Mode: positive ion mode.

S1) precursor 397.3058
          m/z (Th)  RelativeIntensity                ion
           55.0545                133            C4H7+
           67.0543                115            C5H7+
           69.0699                174            C5H9+
           74.0235                322         C2H4NO2+
           81.0697                134            C6H9+
           87.0552                645         C3H7N2O+
           88.0392                999         C3H6NO2+
          116.0341                121         C4H6NO3+
          133.0605                562        C4H9N2O3+
          380.2786                130
ID: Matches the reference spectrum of FA 18:1 amide of asparagine: C22H40N2O4, ion [M+H]+. Energy setting: 27.5.

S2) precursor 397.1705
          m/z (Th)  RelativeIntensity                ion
           69.0334                146           C4H5O+
           81.0334                185           C5H5O+
           85.0282                722          C4H5O2+
           97.0282                218          C5H5O2+
           99.0438                582          C5H7O2+
          103.0387                999          C4H7O3+
          109.0283                155          C6H5O2+
          127.0387                856          C6H7O3+
          145.0493                259          C6H9O4+
          163.0598                203         C6H11O5+
ID: C16H29O11+; most likely C16H28O11 as [M+H]+. No structure assigned. Class: Saccharolipids. Estimated probability 0.96. Energy setting: 27.5.

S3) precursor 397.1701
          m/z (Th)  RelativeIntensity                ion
           69.0334                179           C4H5O+
           81.0333                219           C5H5O+
           85.0283                825          C4H5O2+
           97.0282                222          C5H5O2+
           99.0438                577          C5H7O2+
          103.0387                999          C4H7O3+
          109.0282                197          C6H5O2+
          127.0387                902          C6H7O3+
          145.0493                269          C6H9O4+
          163.0598                203         C6H11O5+
ID: C16H29O11+; most likely C16H28O11 as [M+H]+. No structure assigned. Estimated probability 0.96. Energy setting: 27.5.

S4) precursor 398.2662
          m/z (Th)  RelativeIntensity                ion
           55.0544                 75
           57.0701                 33
           60.0446                999          C2H6NO+
           69.0699                 64
           74.0598                 92          C3H8NO+
           81.0696                 67
           95.0854                 53
          264.2672                 31
          300.2888                345 C18H38NO2+ (loss of H3PO4)
          398.2686                117 C18H41NO6P+ precursor
ID: [M+H]+ of C18H40NO6P. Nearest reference: SPBP 18:0;O3; the fit is partial. The places of the oxygens and of any double bond are not determined. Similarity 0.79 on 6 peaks. Energy setting: 27.5.

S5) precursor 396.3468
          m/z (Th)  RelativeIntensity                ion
           55.0544                 43            C4H7+
           67.0542                 45            C5H7+
           69.0698                 69            C5H9+
           81.0698                 45            C6H9+
           86.0963                999          C5H12N+
           95.0853                 45           C7H11+
          132.1017                275        C6H14NO2+
ID: C24H46NO3+; most likely C24H45NO3 as [M+H]+. No structure assigned. Estimated probability 0.97. Energy setting: 27.5.

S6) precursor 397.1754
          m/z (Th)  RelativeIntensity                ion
           72.0807                169          C4H10N+
          131.0488                 78           C9H7O+
          133.0647                140           C9H9O+
          181.0639                 84          C13H9O+
          188.0700                 80       C11H10NO2+
          199.0750                999 C13H11O2+ (loss of C9H14N2O3)
          215.0334                 83 C12H7O4+ (loss of C10H18N2O)
          216.0650                 80 C12H10NO3+ (loss of C10H15NO2)
          258.1123                 67 C15H16NO3+ (loss of C7H9NO2)
          397.1744                211 C22H25N2O5+ precursor
ID: C22H25N2O5+; most likely C22H24N2O5 as [M+H]+. No structure assigned. Estimated probability 0.91. Energy setting: 27.5.

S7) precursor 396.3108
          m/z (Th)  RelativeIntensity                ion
           55.0545                171            C4H7+
           67.0543                457            C5H7+
           70.0652                565           C4H8N+
           74.0236                999         C2H4NO2+
           81.0697                471            C6H9+
           88.0757                300         C4H10NO+
           95.0852                371           C7H11+
          116.0706                594        C5H10NO2+
          134.0810                454        C5H12NO3+
          378.3011                420
ID: Ion formula C23H42NO4+; adduct and structure open. Estimated probability 1.00. Energy setting: 27.5.

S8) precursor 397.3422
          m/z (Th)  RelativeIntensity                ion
           67.0543                 99            C5H7+
           69.0334                 45           C4H5O+
           69.0698                 35
           81.0698                 89            C6H9+
           86.0599                999          C4H8NO+
           87.0440                204          C4H7O2+
           93.0695                 37
           95.0852                 52           C7H11+
          104.0704                160        C4H10NO2+
          366.2993                161 C22H40NO3+ (loss of CH5N)
ID: Tentative composition C23H45N2O3+. Estimated probability 0.75. Energy setting: 27.5.

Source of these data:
Source given for the study: Zea mays
MS platform: Q Exactive
Data set: Reference metabolome of Zea mays, several tissues, redundant spectra removed
